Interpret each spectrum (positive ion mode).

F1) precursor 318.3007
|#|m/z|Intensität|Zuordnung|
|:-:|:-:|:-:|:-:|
|1|55.0188|26||
|2|57.0707|39|C4H9+|
|3|71.0862|29|C5H11+|
|4|73.0291|30|C3H5O2+|
|5|80.9485|73||
|6|82.9456|34||
|7|88.0763|58|C4H10NO+|
|8|96.9652|77||
|9|97.0656|24||
|10|102.0921|29|C5H12NO+|
|11|113.0602|687|C6H9O2+|
|12|114.0725|68||
|13|122.0816|25||
|14|164.9212|35||
|15|256.2640|439|C16H34NO+ (loss of C2H6O2)|
|16|270.2796|34|C17H36NO+ (loss of CH4O2)|
|17|274.2750|130|C16H36NO2+ (loss of C2H4O)|
|18|282.2603|659||
|19|286.1266|81||
|20|300.2710|51||
|21|300.2894|34||
|22|318.3008|999|C18H40NO3+ precursor|
Best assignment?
Composition C18H40NO3+; not identified further. RT 1.1 min. Energy setting: 27.5.

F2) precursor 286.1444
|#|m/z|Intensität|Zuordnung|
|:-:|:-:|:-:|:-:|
|1|57.0708|56|C4H9+|
|2|58.0660|77|C3H8N+|
|3|80.9486|285||
|4|81.0707|69|C6H9+|
|5|82.9456|77||
|6|84.0815|60|C5H10N+|
|7|95.0861|71|C7H11+|
|8|96.9649|294||
|9|107.9673|57||
|10|112.0763|49|C6H10NO+|
|11|123.1173|56||
|12|135.0444|135|C8H7O2+|
|13|155.1432|52||
|14|164.9208|68||
|15|195.1385|82||
|16|201.0550|999|C12H9O3+ (loss of C5H11N)|
|17|228.1644|48||
|18|233.1907|86||
|19|251.2007|199||
|20|269.1751|49||
|21|269.2111|77||
|22|286.1440|617|C17H20NO3+ precursor|
Which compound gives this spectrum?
Composition C17H20NO3+; not identified further. RT 1.1 min. Energy setting: 27.5.

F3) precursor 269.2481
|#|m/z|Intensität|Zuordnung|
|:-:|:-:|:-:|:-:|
|1|57.0708|999|C4H9+|
|2|69.0707|433|C5H9+|
|3|71.0863|219|C5H11+|
|4|80.9486|470||
|5|81.0706|294|C6H9+|
|6|83.0862|246|C6H11+|
|7|85.0655|124|C5H9O+|
|8|95.0862|427|C7H11+|
|9|97.1017|137|C7H13+|
|10|107.0860|115|C8H11+|
|11|109.1017|682|C8H13+|
|12|111.1172|219|C8H15+|
|13|121.1016|219||
|14|123.1172|453||
|15|127.1122|143|C8H15O+|
|16|135.1172|196||
|17|137.1328|311|C10H17+|
|18|149.1327|172||
|19|151.1485|112|C11H19+|
|20|163.1482|119||
|21|191.1798|136|C14H23+ (loss of C3H10O2)|
|22|251.2008|299||
Annotation?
Likely formula C17H32O2 ([M+H]+, ion C17H33O2+). RT 1.7 min. Energy setting: 27.5.

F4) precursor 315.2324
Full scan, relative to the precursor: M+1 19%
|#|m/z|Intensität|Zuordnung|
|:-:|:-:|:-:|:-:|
|1|57.0708|8|C4H9+|
|2|81.0706|10|C6H9+|
|3|90.9772|10||
|4|91.0548|6|C7H7+|
|5|95.0861|6|C7H11+|
|6|96.9625|8||
|7|96.9657|12||
|8|97.1017|6|C7H13+|
|9|129.0550|8||
|10|135.1171|16||
|11|139.1120|10|C9H15O+|
|12|181.1226|6|C11H17O2+|
|13|193.1227|30|C12H17O2+|
|14|203.1278|6||
|15|231.1386|6|C15H19O2+ (loss of C6H12)|
|16|233.1540|9|C15H21O2+ (loss of C6H10)|
|17|235.1698|9|C15H23O2+ (loss of C6H8)|
|18|247.1701|5|C16H23O2+ (loss of C5H8)|
|19|254.2481|8||
|20|259.1703|21|C17H23O2+ (loss of C4H8)|
|21|315.2323|999|C21H31O2+ precursor|
Which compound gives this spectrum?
Likely formula C21H30O2 ([M+H]+, ion C21H31O2+). RT 3.4 min. Energy setting: 27.5.
Possible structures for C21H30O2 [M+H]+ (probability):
delta9-Tetrahydrocannabinol, CCCCCc1cc(O)c2c(c1)OC(C)(C)C1CCC(C)=CC21 (0.19)
Cannabidiol, C=C(C)C1CCC(C)=CC1c1c(O)cc(CCCCC)cc1O (0.09)
other (0.72)

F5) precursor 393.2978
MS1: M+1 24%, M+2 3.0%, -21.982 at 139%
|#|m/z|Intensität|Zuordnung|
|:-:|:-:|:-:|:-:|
|1|57.0707|7|C4H9+|
|2|71.0863|9|C5H11+|
|3|96.9646|10||
|4|149.0236|22||
|5|150.0268|19||
|6|151.0281|6||
|7|281.1727|78|C14H26NaO4+|
|8|393.2982|999|C22H42NaO4+ precursor|
What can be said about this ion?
Level 2: Di(2-ethylhexyl) adipate | C22H42O4 | [M+Na]+ | CCCCC(CC)COC(=O)CCCCC(=O)OCC(CC)CCCC No standard was run, so an isomer is possible. Compound class: Lipids and lipid-like molecules / Fatty Acyls. RT 5.7 min. Energy setting: 27.5.

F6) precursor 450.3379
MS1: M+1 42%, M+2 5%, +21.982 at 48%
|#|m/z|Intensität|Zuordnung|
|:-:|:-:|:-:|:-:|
|1|57.0708|457|C4H9+|
|2|60.0817|40|C3H10N+|
|3|71.0863|49|C5H11+|
|4|292.2064|500|C21H26N+|
|5|306.8523|24||
|6|310.2170|78|C21H28NO+|
|7|320.2013|999|C22H26NO+|
|8|338.2117|105||
|9|404.3320|170|C29H42N+ (loss of CH2O2)|
|10|432.3271|294|C30H42NO+ (loss of H2O)|
|11|450.3375|126|C30H44NO2+ precursor|
What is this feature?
Ion C30H44NO2+; neutral C30H43NO2, RDBE 10; structure open. RT 6.5 min. Energy setting: 27.5.

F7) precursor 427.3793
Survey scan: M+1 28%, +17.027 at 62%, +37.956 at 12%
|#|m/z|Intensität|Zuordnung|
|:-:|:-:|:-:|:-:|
|1|57.0708|242|C4H9+|
|2|69.0707|66|C5H9+|
|3|71.0864|344|C5H11+|
|4|80.9486|128||
|5|81.0706|71|C6H9+|
|6|85.1018|59|C6H13+|
|7|90.9773|49||
|8|95.0862|65|C7H11+|
|9|96.9650|68||
|10|101.0604|45|C5H9O2+|
|11|107.9673|47||
|12|121.1016|182||
|13|139.1121|441|C9H15O+|
|14|149.0965|46|C10H13O+|
|15|164.9208|132||
|16|165.0915|162|C10H13O2+|
|17|185.1175|67|C10H17O3+|
|18|203.1282|999|C10H19O4+|
|19|222.8797|59||
|20|245.1752|95|C13H25O4+|
|21|263.1858|55||
|22|324.3267|130||
Annotation?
Likely formula C26H50O4 ([M+H]+, ion C26H51O4+). Likely class: Fatty Acyls. RT 7.5 min. Energy setting: 27.5.
Possible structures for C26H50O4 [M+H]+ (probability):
Dioctyl sebacate, CCCCCCCCOC(=O)CCCCCCCCC(=O)OCCCCCCCC (0.18)
bis(6-methylheptyl) decanedioate, CC(C)CCCCCOC(=O)CCCCCCCCC(=O)OCCCCCC(C)C (0.08)
bis (2ethylhexyl) sebacate, CCCCC(CC)COC(=O)CCCCCCCCC(=O)OCC(CC)CCCC (0.06)
other (0.68)

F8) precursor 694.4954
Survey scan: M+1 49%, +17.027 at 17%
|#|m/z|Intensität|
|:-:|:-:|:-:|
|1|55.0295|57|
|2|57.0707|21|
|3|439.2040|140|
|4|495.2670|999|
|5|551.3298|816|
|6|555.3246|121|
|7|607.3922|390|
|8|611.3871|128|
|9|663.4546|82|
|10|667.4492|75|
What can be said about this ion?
Unknown. RT 10.5 min. Energy setting: 27.5.

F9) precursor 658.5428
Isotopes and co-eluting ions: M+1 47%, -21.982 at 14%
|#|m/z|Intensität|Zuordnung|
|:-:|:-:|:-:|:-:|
|1|57.0708|273|C4H9+|
|2|67.0551|125|C5H7+|
|3|69.0707|87|C5H9+|
|4|71.0864|320|C5H11+|
|5|81.0706|196|C6H9+|
|6|83.0864|97|C6H11+|
|7|85.1019|144|C6H13+|
|8|89.0604|305||
|9|91.0548|79|C7H7+|
|10|93.0705|77|C7H9+|
|11|95.0862|239|C7H11+|
|12|107.0861|95|C8H11+|
|13|109.1018|180|C8H13+|
|14|119.0860|82|C9H11+|
|15|121.1017|73||
|16|123.1172|74||
|17|131.0860|116|C10H11+|
|18|133.0862|275||
|19|133.1015|70|C10H13+|
|20|145.1015|77|C11H13+|
|21|313.2742|999|C19H37O3+|
|22|385.2730|83||
Which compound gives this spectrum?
Likely formula C41H68O5 ([M+NH4]+, ion C41H72NO5+). Likely class: Glycerolipids. RT 11.5 min. Energy setting: 27.5.

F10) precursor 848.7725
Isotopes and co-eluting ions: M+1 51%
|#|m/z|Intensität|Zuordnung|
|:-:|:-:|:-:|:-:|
|1|69.0707|243|C5H9+|
|2|71.0863|240|C5H11+|
|3|73.0474|242||
|4|81.0706|420|C6H9+|
|5|83.0862|355|C6H11+|
|6|91.0580|802||
|7|95.0862|515|C7H11+|
|8|97.1018|276|C7H13+|
|9|109.1017|316|C8H13+|
|10|121.1017|237||
|11|133.1047|276||
|12|285.0102|562||
|13|299.0623|598||
|14|345.0674|223||
|15|355.0704|970||
|16|356.0714|224||
|17|359.0288|706||
|18|415.1284|220||
|19|549.4889|999|C35H65O4+|
|20|575.5042|578|C37H67O4+|
|21|577.5199|395|C37H69O4+|
|22|603.5363|230|C39H71O4+|
What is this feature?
Composition C53H102NO6+; not identified further. Likely class: Glycerolipids. RT 11.6 min. Energy setting: 27.5.

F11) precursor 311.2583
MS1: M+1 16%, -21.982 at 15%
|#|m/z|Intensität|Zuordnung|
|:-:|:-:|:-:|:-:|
|1|55.0551|172|C4H7+|
|2|57.0344|244|C3H5O+|
|3|57.0708|249|C4H9+|
|4|67.0551|356|C5H7+|
|5|69.0707|731|C5H9+|
|6|71.0863|194|C5H11+|
|7|81.0706|534|C6H9+|
|8|83.0863|654|C6H11+|
|9|90.9773|150||
|10|93.0704|181|C7H9+|
|11|95.0861|553|C7H11+|
|12|97.1018|392|C7H13+|
|13|107.0860|174|C8H11+|
|14|107.9674|155||
|15|109.1017|302|C8H13+|
|16|111.1173|225|C8H15+|
|17|121.1016|461||
|18|123.1172|187||
|19|135.1171|311||
|20|137.1329|158|C10H17+|
|21|149.1329|185||
|22|311.2581|999|C19H35O3+ precursor|
Best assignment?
Composition C19H35O3+; not identified further. Likely class: Glycerolipids. May be an in-source fragment. RT 12.0 min. Energy setting: 27.5.

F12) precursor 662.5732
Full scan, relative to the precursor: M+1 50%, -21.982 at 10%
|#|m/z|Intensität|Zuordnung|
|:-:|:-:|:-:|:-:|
|1|57.0707|118|C4H9+|
|2|65.8893|378||
|3|67.0550|195|C5H7+|
|4|69.0707|208|C5H9+|
|5|71.0863|110|C5H11+|
|6|81.0706|267|C6H9+|
|7|83.0863|202|C6H11+|
|8|93.0705|163|C7H9+|
|9|95.0861|362|C7H11+|
|10|97.1018|134|C7H13+|
|11|107.0861|103|C8H11+|
|12|109.1017|228|C8H13+|
|13|121.1016|226||
|14|123.1173|114||
|15|135.1172|248||
|16|149.1329|113||
|17|163.1487|100|C12H19+|
|18|289.2524|174||
|19|339.2898|999|C21H39O3+|
|20|363.2898|580|C23H39O3+|
|21|627.5349|170||
|22|662.5773|143|C41H76NO5+ precursor|
Identity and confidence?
Level 3: DG 18:1_20:3 | C41H72O5 | [M+NH4]+. Chain lengths come from the fragments; sn-positions and double-bond positions are open. RT 12.5 min. Energy setting: 27.5.

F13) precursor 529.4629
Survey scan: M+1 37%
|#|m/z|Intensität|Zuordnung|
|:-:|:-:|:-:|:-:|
|1|57.0708|356|C4H9+|
|2|71.0863|292|C5H11+|
|3|83.0862|53|C6H11+|
|4|85.1018|163|C6H13+|
|5|89.0603|37||
|6|96.9642|165||
|7|97.1018|54|C7H13+|
|8|107.0497|61|C7H7O+|
|9|107.9673|32||
|10|149.0600|100|C9H9O2+|
|11|163.1123|58|C11H15O+|
|12|165.0550|84|C9H9O3+|
|13|167.0706|49|C9H11O3+|
|14|179.1071|24||
|15|203.1072|31||
|16|219.1747|639|C15H23O+|
|17|221.1180|33||
|18|228.9516|28||
|19|233.1903|111|C16H25O+|
|20|235.1697|999|C15H23O2+|
|21|487.4516|268|C33H59O2+ (loss of C2H2O)|
|22|529.4673|102|C35H61O3+ precursor|
Best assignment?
Tentative composition C35H61O3+. RT 12.7 min. Energy setting: 27.5.
Possible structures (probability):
CCCCCCCCCCCCCCCCCCOC(=O)CC(O)c1cc(C(C)(C)C)c(O)c(C(C)(C)C)c1 as [M+H-H2O]+ (0.30)
CCCCCCCCCCCCCCCCCCOC(=O)C=Cc1cc(C(C)(C)C)c(O)c(C(C)(C)C)c1 as [M+H]+ (0.12)
other (0.58)

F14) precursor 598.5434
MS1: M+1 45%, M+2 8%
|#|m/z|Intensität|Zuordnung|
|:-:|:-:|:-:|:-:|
|1|57.0708|266|C4H9+|
|2|67.0550|130|C5H7+|
|3|69.0706|171|C5H9+|
|4|71.0863|252|C5H11+|
|5|81.0706|283|C6H9+|
|6|83.0862|300|C6H11+|
|7|85.1019|249|C6H13+|
|8|89.0603|176||
|9|95.0862|392|C7H11+|
|10|96.9627|142||
|11|97.1018|205|C7H13+|
|12|109.1016|185|C8H13+|
|13|121.1017|195||
|14|123.1171|139||
|15|135.1172|310||
|16|149.1328|124||
|17|164.9208|128||
|18|299.2585|999|C18H35O3+|
|19|313.2743|551|C19H37O3+|
|20|325.2746|476|C20H37O3+|
|21|339.2900|759|C21H39O3+|
|22|563.5045|642|C36H67O4+ (loss of H2O + NH3)|
What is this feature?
[M+NH4]+ of DG 33:1, C36H68O5 (rule-based lipid annotation). RT 12.8 min. Energy setting: 27.5.

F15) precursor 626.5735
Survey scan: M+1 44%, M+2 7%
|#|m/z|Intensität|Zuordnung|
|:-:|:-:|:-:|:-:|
|1|57.0708|149|C4H9+|
|2|67.0551|106|C5H7+|
|3|69.0706|151|C5H9+|
|4|71.0863|141|C5H11+|
|5|81.0706|304|C6H9+|
|6|83.0862|232|C6H11+|
|7|85.1018|84|C6H13+|
|8|91.0580|85||
|9|95.0861|258|C7H11+|
|10|97.1019|223|C7H13+|
|11|109.1017|183|C8H13+|
|12|111.1173|118|C8H15+|
|13|121.1017|100||
|14|123.1172|105||
|15|218.9201|89||
|16|225.0432|154||
|17|226.9520|109||
|18|239.0953|130||
|19|265.2529|86|C18H33O+|
|20|327.2898|999|C20H39O3+|
|21|339.2900|901|C21H39O3+|
|22|591.5366|449|C38H71O4+ (loss of H2O + NH3)|
Best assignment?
diacylglycerol; DG 17:0_18:1; C38H72O5; [M+NH4]+. Chain lengths come from the fragments; sn-positions and double-bond positions are open. RT 13.8 min. Energy setting: 27.5.

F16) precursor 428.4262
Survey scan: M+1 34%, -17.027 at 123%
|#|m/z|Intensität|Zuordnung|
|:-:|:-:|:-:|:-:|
|1|57.0708|79|C4H9+|
|2|67.0550|93|C5H7+|
|3|69.0707|384|C5H9+|
|4|80.9486|157||
|5|81.0706|999|C6H9+|
|6|83.0862|150|C6H11+|
|7|95.0862|615|C7H11+|
|8|96.9223|84||
|9|96.9631|97||
|10|97.1017|158|C7H13+|
|11|107.0860|117|C8H11+|
|12|109.1017|491|C8H13+|
|13|121.1017|136||
|14|123.1173|392||
|15|135.1169|170||
|16|137.1328|226|C10H17+|
|17|149.1328|206||
|18|163.1484|111|C12H19+|
|19|164.9209|144||
|20|177.1643|98|C13H21+|
|21|325.3301|84||
|22|343.1319|396||
Annotation?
Composition C30H54N+; not identified further. RT 13.8 min. Energy setting: 27.5.

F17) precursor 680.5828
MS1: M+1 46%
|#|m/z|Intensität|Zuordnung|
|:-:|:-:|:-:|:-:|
|1|57.0708|186|C4H9+|
|2|67.0550|178|C5H7+|
|3|69.0706|173|C5H9+|
|4|71.0499|398|C4H7O+|
|5|71.0863|205|C5H11+|
|6|81.0706|400|C6H9+|
|7|83.0862|217|C6H11+|
|8|85.1018|139|C6H13+|
|9|89.0603|194||
|10|95.0861|438|C7H11+|
|11|97.1017|153|C7H13+|
|12|109.1016|320|C8H13+|
|13|121.1016|134||
|14|123.1171|188||
|15|135.1172|163||
|16|263.2372|156||
|17|383.3160|809||
|18|407.3162|999|C25H43O4+|
|19|495.2666|765||
|20|551.3295|536||
|21|575.5041|431|C37H67O4+|
|22|607.3911|195||
Identity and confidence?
Tentative composition C41H78NO6+. RT 14.3 min. Energy setting: 27.5.

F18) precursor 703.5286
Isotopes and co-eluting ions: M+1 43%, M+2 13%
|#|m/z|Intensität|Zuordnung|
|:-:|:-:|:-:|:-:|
|1|57.0707|330|C4H9+|
|2|69.0009|99||
|3|71.0863|164|C5H11+|
|4|80.9486|171||
|5|85.0654|111|C5H9O+|
|6|85.1018|214|C6H13+|
|7|87.0446|217|C4H7O2+|
|8|89.0604|999||
|9|90.9772|185||
|10|91.0578|114||
|11|96.9644|393||
|12|133.0863|745||
|13|147.8520|98||
|14|149.1176|309||
|15|158.9642|116||
|16|177.1126|149||
|17|221.1863|102||
|18|226.9520|599||
|19|238.8981|100||
|20|288.9235|134||
|21|357.1471|144|C19H26KO4+|
|22|371.1622|130||
Which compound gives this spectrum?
Tentative composition C41H76KO6+. RT 14.8 min. Energy setting: 27.5.

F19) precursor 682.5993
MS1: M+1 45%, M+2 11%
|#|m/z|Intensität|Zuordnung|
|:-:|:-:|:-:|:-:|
|1|57.0708|165|C4H9+|
|2|67.0551|120|C5H7+|
|3|69.0707|147|C5H9+|
|4|71.0499|344|C4H7O+|
|5|71.0863|192|C5H11+|
|6|81.0706|229|C6H9+|
|7|83.0862|221|C6H11+|
|8|85.1019|129|C6H13+|
|9|89.0604|163||
|10|95.0862|295|C7H11+|
|11|97.1018|172|C7H13+|
|12|109.1017|197|C8H13+|
|13|111.1173|77|C8H15+|
|14|121.1016|103||
|15|123.1172|102||
|16|135.1171|155||
|17|239.2373|64|C16H31O+|
|18|265.2530|180|C18H33O+|
|19|383.3162|685|C23H43O4+|
|20|409.3320|999|C25H45O4+|
|21|437.3636|65|C27H49O4+|
|22|577.5200|452|C37H69O4+|
Which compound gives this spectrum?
Likely formula C41H76O6 ([M+NH4]+, ion C41H80NO6+). Likely class: Glycerolipids. RT 15.4 min. Energy setting: 27.5.

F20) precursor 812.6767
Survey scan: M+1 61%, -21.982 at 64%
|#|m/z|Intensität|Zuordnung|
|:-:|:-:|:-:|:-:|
|1|57.0708|410|C4H9+|
|2|67.0551|724|C5H7+|
|3|69.0707|447|C5H9+|
|4|71.0863|345|C5H11+|
|5|79.0550|290|C6H7+|
|6|81.0706|968|C6H9+|
|7|83.0863|543|C6H11+|
|8|91.0549|301|C7H7+|
|9|93.0705|429|C7H9+|
|10|95.0861|999|C7H11+|
|11|97.1017|360|C7H13+|
|12|107.0860|416|C8H11+|
|13|109.1017|577|C8H13+|
|14|119.0859|355|C9H11+|
|15|121.1016|534||
|16|123.1172|302||
|17|133.1015|303|C10H13+|
|18|135.1171|876||
|19|203.1798|291|C15H23+|
|20|491.4104|650|C31H55O4+|
|21|493.4262|386|C31H57O4+|
|22|523.4730|429|C33H63O4+|
What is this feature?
Likely formula C51H86O6 ([M+NH4]+, ion C51H90NO6+). Likely class: Glycerolipids. RT 16.1 min. Energy setting: 27.5.

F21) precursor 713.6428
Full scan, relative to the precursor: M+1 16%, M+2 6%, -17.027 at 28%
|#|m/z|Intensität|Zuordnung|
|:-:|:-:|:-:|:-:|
|1|57.0708|876|C4H9+|
|2|67.0550|413|C5H7+|
|3|69.0707|314|C5H9+|
|4|71.0863|819|C5H11+|
|5|81.0706|557|C6H9+|
|6|83.0862|512|C6H11+|
|7|85.1018|567|C6H13+|
|8|95.0862|999|C7H11+|
|9|96.0895|370||
|10|96.9652|347||
|11|97.1017|350|C7H13+|
|12|109.1017|588|C8H13+|
|13|110.1051|289||
|14|155.1433|393|C10H19O+|
|15|467.4016|445||
|16|468.4063|459|C28H54NO4+|
|17|469.4164|286||
|18|494.4292|279||
|19|495.4326|401||
|20|496.4348|548||
|21|523.4649|515||
|22|524.4673|470||
Best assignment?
Composition C42H85N2O6+; not identified further. This ion alone may not settle the call. RT 16.2 min. Energy setting: 27.5.

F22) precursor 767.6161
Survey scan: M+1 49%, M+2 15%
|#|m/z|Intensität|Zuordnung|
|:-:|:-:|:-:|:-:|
|1|57.0708|36|C4H9+|
|2|67.0550|51|C5H7+|
|3|69.0707|43|C5H9+|
|4|81.0706|82|C6H9+|
|5|83.0862|49|C6H11+|
|6|95.0861|96|C7H11+|
|7|97.1017|40|C7H13+|
|8|109.1016|64|C8H13+|
|9|121.1015|51||
|10|135.1171|44||
|11|463.3788|37||
|12|465.3945|124||
|13|485.3611|38|C29H50NaO4+|
|14|487.3766|116|C29H52NaO4+|
|15|491.4102|83||
|16|513.3923|87|C31H54NaO4+|
|17|519.4418|95||
|18|541.4238|96|C33H58NaO4+|
|19|545.4572|66||
|20|567.4393|83|C35H60NaO4+|
|21|595.4705|38|C37H64NaO4+|
|22|767.6170|999|C47H84NaO6+ precursor|
Annotation?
Tentative composition C47H84NaO6+. RT 16.2 min. Energy setting: 27.5.

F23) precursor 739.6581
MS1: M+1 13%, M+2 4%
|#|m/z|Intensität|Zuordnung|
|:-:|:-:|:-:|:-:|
|1|57.0708|886|C4H9+|
|2|67.0551|604|C5H7+|
|3|69.0707|445|C5H9+|
|4|71.0863|574|C5H11+|
|5|81.0706|870|C6H9+|
|6|83.0862|609|C6H11+|
|7|85.1018|325|C6H13+|
|8|95.0861|999|C7H11+|
|9|96.0895|389||
|10|97.1017|359|C7H13+|
|11|109.1017|520|C8H13+|
|12|121.1016|319||
|13|135.1171|665||
|14|136.1205|374||
|15|439.3697|371||
|16|464.3823|389||
|17|465.3860|576||
|18|466.3901|459|C28H52NO4+|
|19|493.4172|372||
|20|494.4202|346||
|21|551.4957|430||
|22|552.4984|426||
Best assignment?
Composition C44H87N2O6+; not identified further. This ion alone may not settle the call. RT 16.4 min. Energy setting: 27.5.

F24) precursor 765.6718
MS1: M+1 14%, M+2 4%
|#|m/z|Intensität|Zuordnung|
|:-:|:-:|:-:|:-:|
|1|57.0708|469|C4H9+|
|2|67.0550|679|C5H7+|
|3|69.0706|355|C5H9+|
|4|71.0863|508|C5H11+|
|5|81.0706|782|C6H9+|
|6|83.0863|448|C6H11+|
|7|93.0705|414|C7H9+|
|8|95.0861|999|C7H11+|
|9|96.0895|346||
|10|107.0861|348|C8H11+|
|11|109.1017|527|C8H13+|
|12|123.1174|324||
|13|135.1171|839||
|14|136.1205|471||
|15|466.3975|379||
|16|467.4019|543||
|17|468.4052|346||
|18|490.3983|351||
|19|491.4014|715||
|20|492.4050|486||
|21|577.5112|530|C36H67NO4+•|
|22|578.5140|500||
Identity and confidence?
Composition C46H89N2O6+; not identified further. This ion alone may not settle the call. RT 16.6 min. Energy setting: 27.5.

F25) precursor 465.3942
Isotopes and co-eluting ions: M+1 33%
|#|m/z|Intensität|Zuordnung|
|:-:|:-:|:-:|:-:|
|1|55.0551|141|C4H7+|
|2|57.0708|885|C4H9+|
|3|67.0551|439|C5H7+|
|4|69.0707|447|C5H9+|
|5|71.0863|591|C5H11+|
|6|81.0706|721|C6H9+|
|7|83.0862|559|C6H11+|
|8|85.1019|462|C6H13+|
|9|93.0705|113|C7H9+|
|10|95.0861|999|C7H11+|
|11|97.1018|357|C7H13+|
|12|107.0860|139|C8H11+|
|13|109.1017|649|C8H13+|
|14|111.1173|143|C8H15+|
|15|121.1016|446||
|16|123.1172|180||
|17|127.1121|150|C8H15O+|
|18|135.1171|330||
|19|149.1328|106||
|20|155.1434|141|C10H19O+|
|21|183.1747|108|C12H23O+|
|22|465.3947|482|C29H53O4+ precursor|
Identity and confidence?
Composition C29H53O4+; not identified further. Likely class: Glycerolipids. May be an in-source fragment. RT 17.4 min. Energy setting: 27.5.

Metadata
Sample origin: Homo sapiens
Instrument: Thermo Q Exactive Orbitrap
Study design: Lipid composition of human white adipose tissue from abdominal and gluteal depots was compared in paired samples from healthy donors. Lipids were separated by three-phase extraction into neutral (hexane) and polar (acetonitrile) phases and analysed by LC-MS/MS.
Extract: hexane phase (neutral lipids)
Clinical group: healthy
Material: adipose tissue
Sample metadata: chromatography: Reversed phase; Thermo Accucore C18 (150 x 2.1mm,2.6um); extraction phase: HEX
Study: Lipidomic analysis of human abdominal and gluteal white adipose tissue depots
